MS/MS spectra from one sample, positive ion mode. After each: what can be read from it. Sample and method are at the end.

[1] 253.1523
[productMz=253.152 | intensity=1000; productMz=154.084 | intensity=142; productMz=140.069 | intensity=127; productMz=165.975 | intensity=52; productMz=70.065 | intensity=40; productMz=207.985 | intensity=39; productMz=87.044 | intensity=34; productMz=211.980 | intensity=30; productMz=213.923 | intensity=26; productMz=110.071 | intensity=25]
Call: Ion C11H22N2NaO3+, likely [M+Na]+ of C11H22N2O3; structure open. Likely class: Carboxylic acids and derivatives. Observed at 70 s.
Chance of each structure for C11H22N2O3 [M+Na]+: Leucylvaline, CC(C)CC(N)C(=O)NC(C(=O)O)C(C)C: 6%; Valylleucine, CC(C)CC(NC(=O)C(N)C(C)C)C(=O)O: 6%; ValylIsoleucine, CCC(C)C(NC(=O)C(N)C(C)C)C(=O)O: 5%; none of these: 83%
Peak assignments: 253.152 = C11H22N2NaO3+ precursor; 154.084 = C6H13NNaO2+ (loss of C5H9NO); 140.069 = C5H11NNaO2+; 87.044 = C4H7O2+; 70.065 = C4H8N+

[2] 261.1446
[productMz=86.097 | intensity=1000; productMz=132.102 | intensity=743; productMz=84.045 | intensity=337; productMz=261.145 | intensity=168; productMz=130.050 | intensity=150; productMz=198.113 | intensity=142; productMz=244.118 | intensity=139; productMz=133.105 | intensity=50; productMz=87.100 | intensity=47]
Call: Neutral formula C11H20N2O5 ([M+H]+); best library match gamma-Glutamylleucine, SMILES CC(C)CC(NC(=O)CCC(N)C(=O)O)C(=O)O. Isomers are not excluded. Belongs to Organic acids and derivatives / Carboxylic acids and derivatives. Observed at 71 s.
Peak assignments: 261.145 = C11H21N2O5+ precursor; 244.118 = C11H18NO5+ (loss of NH3); 198.113 = C10H16NO3+ (loss of CH5NO2); 132.102 = C6H14NO2+; 130.050 = C5H8NO3+; 86.097 = C5H12N+; 84.045 = C4H6NO+

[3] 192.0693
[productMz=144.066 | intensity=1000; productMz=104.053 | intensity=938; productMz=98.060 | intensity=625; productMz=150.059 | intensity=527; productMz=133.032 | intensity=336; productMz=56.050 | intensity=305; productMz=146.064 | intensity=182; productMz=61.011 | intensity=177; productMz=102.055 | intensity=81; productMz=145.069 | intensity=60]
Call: [M+H]+ of N-acetyl-dl-methionine (C7H13NO3S); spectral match. CSCCC(N=C(C)O)C(=O)O Alternative with the same formula: CCCC(=O)NC(CS)C(=O)O. (Organic acids and derivatives / Carboxylic acids and derivatives). Observed at 71 s.
Peak assignments: 150.059 = C5H12NO2S+ (loss of C2H2O); 146.064 = C6H12NOS+ (loss of CH2O2); 144.066 = C6H10NO3+ (loss of CH4S); 133.032 = C5H9O2S+ (loss of C2H5NO); 104.053 = C4H10NS+ (loss of C3H4O3); 102.055 = C4H8NO2+ (loss of C3H6OS); 98.060 = C5H8NO+ (loss of C2H6O2S); 61.011 = C2H5S+; 56.050 = C3H6N+

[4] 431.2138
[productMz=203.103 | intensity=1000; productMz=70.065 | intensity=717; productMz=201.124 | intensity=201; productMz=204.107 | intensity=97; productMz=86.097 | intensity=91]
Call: Ion C18H31N4O8+, likely [M+H]+ of C18H30N4O8; structure open. Likely class: Polypeptides. Observed at 74 s.
Chance of each structure for C18H30N4O8 [M+H]+: CCC(C)C(NC(=O)C(N)CC(=O)O)C(=O)N1CCCC1C(=O)NC(CO)C(=O)O (in silico): 11%; CC(C)CC(NC(=O)C(N)CC(=O)O)C(=O)N1CCCC1C(=O)NC(CO)C(=O)O (in silico): 6%; none of these: 83%
Peak assignments: 203.103 = C8H15N2O4+; 201.124 = C9H17N2O3+; 86.097 = C5H12N+; 70.065 = C4H8N+

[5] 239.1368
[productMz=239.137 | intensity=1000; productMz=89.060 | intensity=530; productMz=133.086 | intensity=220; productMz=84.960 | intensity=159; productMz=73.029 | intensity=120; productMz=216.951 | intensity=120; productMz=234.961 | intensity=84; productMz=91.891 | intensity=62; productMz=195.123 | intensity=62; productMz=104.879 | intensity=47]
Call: Ion C10H20N2NaO3+, likely [M+Na]+ of C10H20N2O3; structure open. Likely class: Carboxylic acids and derivatives. This ion alone may not settle the call. Observed at 77 s.
Peak assignments: 239.137 = C10H20N2NaO3+ precursor; 133.086 = C6H13O3+; 89.060 = C4H9O2+; 73.029 = C3H5O2+

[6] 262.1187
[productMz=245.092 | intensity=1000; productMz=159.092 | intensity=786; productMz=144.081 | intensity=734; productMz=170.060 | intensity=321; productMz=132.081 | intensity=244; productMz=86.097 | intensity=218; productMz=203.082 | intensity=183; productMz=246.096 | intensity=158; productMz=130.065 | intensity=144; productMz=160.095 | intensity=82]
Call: C13H15N3O3, seen as [M+H]+. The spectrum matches Trp-gly, NC(Cc1c[nH]c2ccccc12)C(=O)NCC(=O)O (MSI level 2). Observed at 78 s.
Peak assignments: 245.092 = C13H13N2O3+ (loss of NH3); 203.082 = C11H11N2O2+ (loss of C2H5NO); 170.060 = C11H8NO+ (loss of C2H8N2O2); 159.092 = C10H11N2+ tryptophan immonium; 144.081 = C10H10N+; 132.081 = C9H10N+ (*Cc1c[nH]c2ccccc12); 130.065 = C9H8N+ indolylmethyl (quinolinium)

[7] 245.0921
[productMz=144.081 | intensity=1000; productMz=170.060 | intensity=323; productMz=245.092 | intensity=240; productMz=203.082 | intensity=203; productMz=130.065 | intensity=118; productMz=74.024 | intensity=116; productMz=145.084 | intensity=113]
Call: Ion formula probably C13H13N2O3+. Observed at 78 s.
Peak assignments: 245.092 = C13H13N2O3+ precursor; 203.082 = C11H11N2O2+ (loss of C2H2O); 170.060 = C11H8NO+ (loss of C2H5NO2); 144.081 = C10H10N+; 130.065 = C9H8N+; 74.024 = C2H4NO2+

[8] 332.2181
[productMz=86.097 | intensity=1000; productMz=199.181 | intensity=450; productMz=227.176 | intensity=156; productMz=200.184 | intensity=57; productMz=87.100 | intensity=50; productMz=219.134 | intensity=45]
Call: Ion C15H30N3O5+, likely [M+H]+ of C15H29N3O5; structure open. Likely class: Polypeptides. Observed at 80 s.
Peak assignments: 227.176 = C12H23N2O2+; 219.134 = C9H19N2O4+; 199.181 = C11H23N2O+; 86.097 = C5H12N+

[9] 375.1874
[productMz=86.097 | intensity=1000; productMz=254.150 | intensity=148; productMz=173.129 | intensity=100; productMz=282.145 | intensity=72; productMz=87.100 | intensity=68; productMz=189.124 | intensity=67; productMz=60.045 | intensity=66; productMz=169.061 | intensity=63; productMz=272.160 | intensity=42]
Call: Ion C15H27N4O7+, likely [M+H]+ of C15H26N4O7; structure open. Observed at 82 s.
Peak assignments: 282.145 = C13H20N3O4+ (loss of C2H7NO3); 272.160 = C12H22N3O4+; 254.150 = C12H20N3O3+; 189.124 = C8H17N2O3+; 173.129 = C8H17N2O2+; 169.061 = C7H9N2O3+; 86.097 = C5H12N+; 60.045 = C2H6NO+

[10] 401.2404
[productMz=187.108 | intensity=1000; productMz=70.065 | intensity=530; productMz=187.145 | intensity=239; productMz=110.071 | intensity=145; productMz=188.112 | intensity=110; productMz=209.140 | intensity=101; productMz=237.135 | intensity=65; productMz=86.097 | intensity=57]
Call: Ion C18H33N4O6+, likely [M+H]+ of C18H32N4O6; structure open. Likely class: Polypeptides. Observed at 84 s.
Chance of each structure for C18H32N4O6 [M+H]+: CCC(C)C(NC(=O)C(N)C(C)O)C(=O)N1CCCC1C(=O)NC(C)C(=O)O (in silico): 8%; CC(C)CC(NC(=O)C(N)C(C)O)C(=O)N1CCCC1C(=O)NC(C)C(=O)O (in silico): 6%; none of these: 86%
Peak assignments: 209.140 = C10H17N4O+; 187.145 = C9H19N2O2+; 187.108 = C8H15N2O3+; 110.071 = C5H8N3+; 86.097 = C5H12N+; 70.065 = C4H8N+

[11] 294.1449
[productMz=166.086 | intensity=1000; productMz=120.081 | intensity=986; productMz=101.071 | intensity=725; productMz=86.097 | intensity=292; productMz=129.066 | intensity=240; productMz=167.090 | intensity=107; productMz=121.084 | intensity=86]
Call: Ion C14H20N3O4+, likely [M+H]+ of C14H19N3O4; structure open. Observed at 88 s.
Peak assignments: 166.086 = C9H12NO2+; 129.066 = C5H9N2O2+; 120.081 = C8H10N+; 101.071 = C4H9N2O+; 86.097 = C5H12N+

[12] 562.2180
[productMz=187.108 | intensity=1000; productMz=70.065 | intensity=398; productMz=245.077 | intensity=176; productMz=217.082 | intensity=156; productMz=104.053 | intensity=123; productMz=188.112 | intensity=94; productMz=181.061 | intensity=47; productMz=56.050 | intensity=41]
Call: Ion C22H36N5O10S+, likely [M+H]+ of C22H35N5O10S; structure open. Observed at 91 s.
Chance of each structure for C22H35N5O10S [M+H]+: CSCCC(NC(=O)C(CCC(=O)O)NC(=O)C(N)CC(=O)O)C(=O)N1CCCC1C(=O)NC(C)C(=O)O (in silico): 16%; none of these: 84%
Peak assignments: 245.077 = C9H13N2O6+; 217.082 = C8H13N2O5+; 187.108 = C8H15N2O3+; 181.061 = C8H9N2O3+; 104.053 = C4H10NS+; 70.065 = C4H8N+; 56.050 = C3H6N+

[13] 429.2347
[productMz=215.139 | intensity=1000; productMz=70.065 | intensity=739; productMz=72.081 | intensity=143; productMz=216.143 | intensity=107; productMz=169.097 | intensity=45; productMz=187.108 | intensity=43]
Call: Ion C19H33N4O7+, likely [M+H]+ of C19H32N4O7; structure open. Observed at 94 s.
Chance of each structure for C19H32N4O7 [M+H]+: CC(C)C(N)C(=O)NC(CC(=O)O)C(=O)N1CCCC1C(=O)NC(C(=O)O)C(C)C (in silico): 22%; none of these: 78%
Peak assignments: 215.139 = C10H19N2O3+; 187.108 = C8H15N2O3+; 169.097 = C8H13N2O2+; 72.081 = C4H10N+; 70.065 = C4H8N+

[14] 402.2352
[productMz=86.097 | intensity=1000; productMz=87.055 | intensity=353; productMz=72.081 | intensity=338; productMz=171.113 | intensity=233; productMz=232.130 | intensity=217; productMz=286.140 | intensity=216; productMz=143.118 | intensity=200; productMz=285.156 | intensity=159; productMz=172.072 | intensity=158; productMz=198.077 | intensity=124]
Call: Ion C17H32N5O6+, likely [M+H]+ of C17H31N5O6; structure open. Likely class: Polypeptides. Observed at 95 s.
Chance of each structure for C17H31N5O6 [M+H]+: CC(C)CC(N)C(=O)NCC(=O)NC(CC(N)=O)C(=O)NC(C(=O)O)C(C)C (in silico): 12%; CCC(C)C(N)C(=O)NCC(=O)NC(CC(N)=O)C(=O)NC(C(=O)O)C(C)C (in silico): 3%; none of these: 85%
Peak assignments: 286.140 = C12H20N3O5+; 285.156 = C12H21N4O4+; 232.130 = C9H18N3O4+; 198.077 = C9H12NO4+; 172.072 = C6H10N3O3+; 171.113 = C8H15N2O2+; 143.118 = C7H15N2O+; 87.055 = C3H7N2O+; 86.097 = C5H12N+; 72.081 = C4H10N+

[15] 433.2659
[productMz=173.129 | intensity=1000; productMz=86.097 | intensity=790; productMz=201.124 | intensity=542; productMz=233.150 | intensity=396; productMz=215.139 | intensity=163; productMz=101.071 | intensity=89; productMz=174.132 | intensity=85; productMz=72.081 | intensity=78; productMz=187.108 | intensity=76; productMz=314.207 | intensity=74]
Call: Ion C19H37N4O7+, likely [M+H]+ of C19H36N4O7; structure open. Observed at 96 s.
Chance of each structure for C19H36N4O7 [M+H]+: CC(C)CC(NC(=O)C(NC(=O)C(N)C(C)O)C(C)C)C(=O)NC(C(=O)O)C(C)O (in silico): 8%; CCC(C)C(NC(=O)C(NC(=O)C(N)C(C)O)C(C)C)C(=O)NC(C(=O)O)C(C)O (in silico): 3%; none of these: 89%
Peak assignments: 314.207 = C15H28N3O4+; 233.150 = C10H21N2O4+; 215.139 = C10H19N2O3+; 201.124 = C9H17N2O3+; 187.108 = C8H15N2O3+; 173.129 = C8H17N2O2+; 101.071 = C4H9N2O+; 86.097 = C5H12N+; 72.081 = C4H10N+

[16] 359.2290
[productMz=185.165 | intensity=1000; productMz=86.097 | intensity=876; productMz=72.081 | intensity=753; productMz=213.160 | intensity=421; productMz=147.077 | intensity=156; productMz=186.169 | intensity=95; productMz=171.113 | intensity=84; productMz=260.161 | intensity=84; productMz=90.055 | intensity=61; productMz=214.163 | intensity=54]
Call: Ion C16H31N4O5+, likely [M+H]+ of C16H30N4O5; structure open. Likely class: Polypeptides. Observed at 99 s.
Peak assignments: 260.161 = C11H22N3O4+ (loss of C5H9NO); 213.160 = C11H21N2O2+; 185.165 = C10H21N2O+; 171.113 = C8H15N2O2+; 147.077 = C5H11N2O3+; 90.055 = C3H8NO2+; 86.097 = C5H12N+; 72.081 = C4H10N+

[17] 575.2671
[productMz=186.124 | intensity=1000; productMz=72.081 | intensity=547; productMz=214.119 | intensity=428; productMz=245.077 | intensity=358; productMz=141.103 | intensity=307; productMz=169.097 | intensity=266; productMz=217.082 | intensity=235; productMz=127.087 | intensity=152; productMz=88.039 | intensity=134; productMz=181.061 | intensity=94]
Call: Ion C23H39N6O11+, likely [M+H]+ of C23H38N6O11; structure open. Likely class: Polypeptides. Observed at 99 s.
Chance of each structure for C23H38N6O11 [M+H]+: CC(C)C(NC(=O)C(CCC(=O)O)NC(=O)C(CC(=O)O)NC(=O)C(NC(=O)C(N)CC(N)=O)C(C)C)C(=O)O (in silico): 21%; none of these: 79%
Peak assignments: 245.077 = C9H13N2O6+; 217.082 = C8H13N2O5+; 214.119 = C9H16N3O3+; 186.124 = C8H16N3O2+; 181.061 = C8H9N2O3+; 169.097 = C8H13N2O2+; 141.103 = C7H13N2O+; 127.087 = C6H11N2O+; 88.039 = C3H6NO2+; 72.081 = C4H10N+

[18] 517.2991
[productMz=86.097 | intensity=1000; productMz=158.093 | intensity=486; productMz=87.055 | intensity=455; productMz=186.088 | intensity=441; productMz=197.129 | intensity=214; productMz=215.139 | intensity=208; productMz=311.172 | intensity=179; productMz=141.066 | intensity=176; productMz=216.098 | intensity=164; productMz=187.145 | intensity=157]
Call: Ion C22H41N6O8+, likely [M+H]+ of C22H40N6O8; structure open. Observed at 108 s.
Chance of each structure for C22H40N6O8 [M+H]+: CC(C)CC(N)C(=O)NC(C(=O)NC(CC(N)=O)C(=O)NC(C)C(=O)NC(C(=O)O)C(C)C)C(C)O (in silico): 10%; none of these: 90%
Peak assignments: 311.172 = C14H23N4O4+; 216.098 = C8H14N3O4+; 215.139 = C10H19N2O3+; 197.129 = C10H17N2O2+; 187.145 = C9H19N2O2+; 186.088 = C7H12N3O3+; 158.093 = C6H12N3O2+; 141.066 = C6H9N2O2+; 87.055 = C3H7N2O+; 86.097 = C5H12N+

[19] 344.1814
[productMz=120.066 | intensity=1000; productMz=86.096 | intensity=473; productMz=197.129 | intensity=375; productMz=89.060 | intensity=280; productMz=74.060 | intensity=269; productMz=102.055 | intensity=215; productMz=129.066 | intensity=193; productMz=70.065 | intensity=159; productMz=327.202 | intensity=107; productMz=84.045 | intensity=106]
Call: The ion is C15H26N3O6+. Observed at 112 s.
Peak assignments: 197.129 = C10H17N2O2+; 129.066 = C5H9N2O2+; 120.066 = C4H10NO3+; 102.055 = C4H8NO2+; 89.060 = C4H9O2+; 86.096 = C5H12N+; 84.045 = C4H6NO+; 74.060 = C3H8NO+; 70.065 = C4H8N+

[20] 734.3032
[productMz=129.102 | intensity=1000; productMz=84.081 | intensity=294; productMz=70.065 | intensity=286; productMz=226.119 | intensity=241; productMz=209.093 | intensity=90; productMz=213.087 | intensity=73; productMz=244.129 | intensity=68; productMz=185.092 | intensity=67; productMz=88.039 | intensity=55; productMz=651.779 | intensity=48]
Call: Ion C29H48N7O13S+, likely [M+H]+ of C29H47N7O13S; structure open. Likely class: Polypeptides. Observed at 114 s.
Chance of each structure for C29H47N7O13S [M+H]+: CSCCC(NC(=O)C(CC(=O)O)NC(=O)C1CCCN1C(=O)C(CCC(=O)O)NC(=O)C(CCCCN)NC(=O)C(N)CC(=O)O)C(=O)O (in silico): 10%; CSCCC(NC(=O)C(CC(=O)O)NC(=O)C1CCCN1C(=O)C(CCC(=O)O)NC(=O)C(CC(=O)O)NC(=O)C(N)CCCCN)C(=O)O (in silico): 4%; none of these: 86%
Peak assignments: 244.129 = C10H18N3O4+; 226.119 = C10H16N3O3+; 213.087 = C9H13N2O4+; 209.093 = C10H13N2O3+; 185.092 = C8H13N2O3+; 129.102 = C6H13N2O+; 88.039 = C3H6NO2+; 84.081 = C5H10N+; 70.065 = C4H8N+

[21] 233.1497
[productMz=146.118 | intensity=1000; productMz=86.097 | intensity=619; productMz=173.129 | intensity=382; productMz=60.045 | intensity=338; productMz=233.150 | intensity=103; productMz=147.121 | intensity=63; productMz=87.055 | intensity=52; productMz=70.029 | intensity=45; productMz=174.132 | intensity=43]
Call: Level 3: related to the [M+H]+ ion of Ser-Ile, CCC(C)C(NC(=O)C(N)CO)C(=O)O, with +CH2 (+14.0157 Da). (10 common, 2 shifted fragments) Ion C10H21N2O4+, neutral C10H20N2O4. Probably one more CH2 (methylated form or homolog); the site is not known. The scaffold is a hypothesis. Observed at 115 s.
Peak assignments: 233.150 = C10H21N2O4+ precursor; 173.129 = C8H17N2O2+ (loss of C2H4O2); 146.118 = C7H16NO2+ (loss of C3H5NO2); 87.055 = C3H7N2O+; 86.097 = C5H12N+; 60.045 = C2H6NO+

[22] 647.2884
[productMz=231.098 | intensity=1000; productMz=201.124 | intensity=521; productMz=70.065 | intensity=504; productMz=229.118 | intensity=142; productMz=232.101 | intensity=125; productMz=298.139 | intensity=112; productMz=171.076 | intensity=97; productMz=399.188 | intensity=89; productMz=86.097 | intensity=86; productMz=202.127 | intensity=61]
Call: Ion C26H43N6O13+, likely [M+H]+ of C26H42N6O13; structure open. Observed at 120 s.
Chance of each structure for C26H42N6O13 [M+H]+: CC(C)CC(NC(=O)C(N)CC(=O)O)C(=O)NC(CO)C(=O)NC(C(=O)N1CCCC1C(=O)NC(CC(=O)O)C(=O)O)C(C)O (in silico): 12%; none of these: 88%
Peak assignments: 298.139 = C13H20N3O5+; 231.098 = C9H15N2O5+; 229.118 = C10H17N2O4+; 201.124 = C9H17N2O3+; 171.076 = C7H11N2O3+; 86.097 = C5H12N+; 70.065 = C4H8N+

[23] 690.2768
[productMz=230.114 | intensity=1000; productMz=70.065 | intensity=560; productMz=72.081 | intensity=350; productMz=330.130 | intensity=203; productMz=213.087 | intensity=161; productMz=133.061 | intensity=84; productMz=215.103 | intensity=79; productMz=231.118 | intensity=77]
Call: Ion C27H44N7O12S+, likely [M+H]+ of C27H43N7O12S; structure open. Observed at 122 s.
Peak assignments: 330.130 = C13H20N3O7+; 230.114 = C9H16N3O4+; 215.103 = C9H15N2O4+; 213.087 = C9H13N2O4+; 133.061 = C4H9N2O3+; 72.081 = C4H10N+; 70.065 = C4H8N+

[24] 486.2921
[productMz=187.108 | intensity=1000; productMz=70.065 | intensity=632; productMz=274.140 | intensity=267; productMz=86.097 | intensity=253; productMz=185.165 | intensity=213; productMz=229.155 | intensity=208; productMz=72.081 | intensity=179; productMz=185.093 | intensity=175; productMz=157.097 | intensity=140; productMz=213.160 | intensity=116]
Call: Ion C22H40N5O7+, likely [M+H]+ of C22H39N5O7; structure open. Likely class: Polypeptides. Observed at 123 s.
Chance of each structure for C22H39N5O7 [M+H]+: CC(C)CC(NC(=O)C(N)C(C)C)C(=O)NC(CO)C(=O)N1CCCC1C(=O)NC(C)C(=O)O: 11%; CCC(C)C(NC(=O)C(N)C(C)C)C(=O)NC(CO)C(=O)N1CCCC1C(=O)NC(C)C(=O)O (in silico): 3%; none of these: 86%
Peak assignments: 274.140 = C11H20N3O5+; 229.155 = C11H21N2O3+; 213.160 = C11H21N2O2+; 187.108 = C8H15N2O3+; 185.165 = C10H21N2O+; 185.093 = C8H13N2O3+; 157.097 = C7H13N2O2+; 86.097 = C5H12N+; 72.081 = C4H10N+; 70.065 = C4H8N+

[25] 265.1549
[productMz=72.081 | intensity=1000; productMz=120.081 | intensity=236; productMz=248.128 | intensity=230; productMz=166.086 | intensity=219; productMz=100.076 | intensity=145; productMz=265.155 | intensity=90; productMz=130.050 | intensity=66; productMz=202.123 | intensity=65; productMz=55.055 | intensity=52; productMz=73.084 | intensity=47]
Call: Ion C14H21N2O3+, likely [M+H]+ of C14H20N2O3; structure open. Observed at 123 s.
Chance of each structure for C14H20N2O3 [M+H]+: Valylphenylalanine, CC(C)C(N)C(=O)NC(Cc1ccccc1)C(=O)O: 37%; none of these: 63%
Peak assignments: 265.155 = C14H21N2O3+ precursor; 248.128 = C14H18NO3+ (loss of NH3); 202.123 = C13H16NO+ (loss of CH5NO2); 166.086 = C9H12NO2+ (loss of C5H9NO); 130.050 = C5H8NO3+; 120.081 = C8H10N+; 100.076 = C5H10NO+; 72.081 = C4H10N+; 55.055 = C4H7+

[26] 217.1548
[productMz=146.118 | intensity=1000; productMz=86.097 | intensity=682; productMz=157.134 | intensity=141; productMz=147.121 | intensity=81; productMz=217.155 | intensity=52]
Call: Ion C10H21N2O3+, likely [M+H]+ of C10H20N2O3; structure open. Observed at 127 s.
Peak assignments: 217.155 = C10H21N2O3+ precursor; 157.134 = C8H17N2O+ (loss of C2H4O2); 146.118 = C7H16NO2+ (loss of C3H5NO); 86.097 = C5H12N+

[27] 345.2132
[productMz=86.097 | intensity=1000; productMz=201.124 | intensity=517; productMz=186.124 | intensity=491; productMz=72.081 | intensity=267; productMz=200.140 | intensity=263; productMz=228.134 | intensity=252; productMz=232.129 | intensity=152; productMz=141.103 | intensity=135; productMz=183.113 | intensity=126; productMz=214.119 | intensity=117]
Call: Ion C15H29N4O5+, likely [M+H]+ of C15H28N4O5; structure open. Observed at 129 s.
Peak assignments: 232.129 = C9H18N3O4+; 228.134 = C10H18N3O3+; 214.119 = C9H16N3O3+; 201.124 = C9H17N2O3+; 200.140 = C9H18N3O2+; 186.124 = C8H16N3O2+; 183.113 = C9H15N2O2+; 141.103 = C7H13N2O+; 86.097 = C5H12N+; 72.081 = C4H10N+

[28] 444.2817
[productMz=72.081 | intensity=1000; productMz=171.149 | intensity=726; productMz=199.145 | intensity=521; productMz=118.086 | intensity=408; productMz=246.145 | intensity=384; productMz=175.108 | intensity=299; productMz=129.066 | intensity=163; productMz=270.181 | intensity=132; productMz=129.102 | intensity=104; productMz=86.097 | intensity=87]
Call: Ion C20H38N5O6+, likely [M+H]+ of C20H37N5O6; structure open. Observed at 129 s.
Chance of each structure for C20H37N5O6 [M+H]+: CC(NC(=O)C(NC(=O)C(N)C(C)C)C(C)C)C(=O)NCC(=O)NC(C(=O)O)C(C)C (in silico): 21%; none of these: 79%
Peak assignments: 270.181 = C13H24N3O3+; 246.145 = C10H20N3O4+; 199.145 = C10H19N2O2+; 175.108 = C7H15N2O3+; 171.149 = C9H19N2O+; 129.102 = C6H13N2O+; 129.066 = C5H9N2O2+; 118.086 = C5H12NO2+; 86.097 = C5H12N+; 72.081 = C4H10N+

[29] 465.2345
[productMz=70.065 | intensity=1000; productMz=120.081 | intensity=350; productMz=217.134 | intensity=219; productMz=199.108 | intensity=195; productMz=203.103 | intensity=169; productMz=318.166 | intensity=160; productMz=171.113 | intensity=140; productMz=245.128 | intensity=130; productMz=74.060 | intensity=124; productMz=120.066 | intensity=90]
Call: Ion C22H33N4O7+, likely [M+H]+ of C22H32N4O7; structure open. Likely class: Polypeptides. Observed at 130 s.
Chance of each structure for C22H32N4O7 [M+H]+: CC(O)C(NC(=O)C(NC(=O)C1CCCN1C(=O)C(N)Cc1ccccc1)C(C)O)C(=O)O (in silico): 20%; none of these: 80%
Peak assignments: 318.166 = C13H24N3O6+; 245.128 = C14H17N2O2+; 217.134 = C13H17N2O+; 203.103 = C8H15N2O4+; 199.108 = C9H15N2O3+; 171.113 = C8H15N2O2+; 120.081 = C8H10N+; 120.066 = C4H10NO3+; 74.060 = C3H8NO+; 70.065 = C4H8N+

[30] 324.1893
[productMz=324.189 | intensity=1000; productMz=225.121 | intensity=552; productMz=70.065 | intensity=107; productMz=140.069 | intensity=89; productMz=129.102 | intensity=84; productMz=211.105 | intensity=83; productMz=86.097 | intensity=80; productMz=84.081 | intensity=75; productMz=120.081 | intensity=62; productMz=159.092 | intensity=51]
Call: Ion C14H27N3NaO4+, likely [M+Na]+ of C14H27N3O4; structure open. Observed at 132 s.
Chance of each structure for C14H27N3O4 [M+Na]+: Leu-Ala-Val, CC(C)CC(N)C(=O)NC(C)C(=O)NC(C(=O)O)C(C)C: 8%; Ile-Ala-Val, CCC(C)C(N)C(=O)NC(C)C(=O)NC(C(=O)O)C(C)C: 7%; Ala-Leu-Val, CC(C)CC(NC(=O)C(C)N)C(=O)NC(C(=O)O)C(C)C: 6%; Ala-Ile-Val, CCC(C)C(NC(=O)C(C)N)C(=O)NC(C(=O)O)C(C)C: 5%; none of these: 74%
Peak assignments: 324.189 = C14H27N3NaO4+ precursor; 225.121 = C9H18N2NaO3+ (loss of C5H9NO); 211.105 = C8H16N2NaO3+; 159.092 = C10H11N2+; 140.069 = C5H11NNaO2+; 129.102 = C6H13N2O+; 120.081 = C8H10N+; 86.097 = C5H12N+; 84.081 = C5H10N+; 70.065 = C4H8N+

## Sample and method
Sample origin: Homo sapiens
Acquired on: Q Exactive
Study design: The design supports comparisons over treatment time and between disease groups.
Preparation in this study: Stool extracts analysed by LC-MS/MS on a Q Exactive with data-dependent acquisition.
Clinical group: Crohn's disease
Time: week 2
Material: feces
Title: Untargeted Metabolomics Samples UCSD
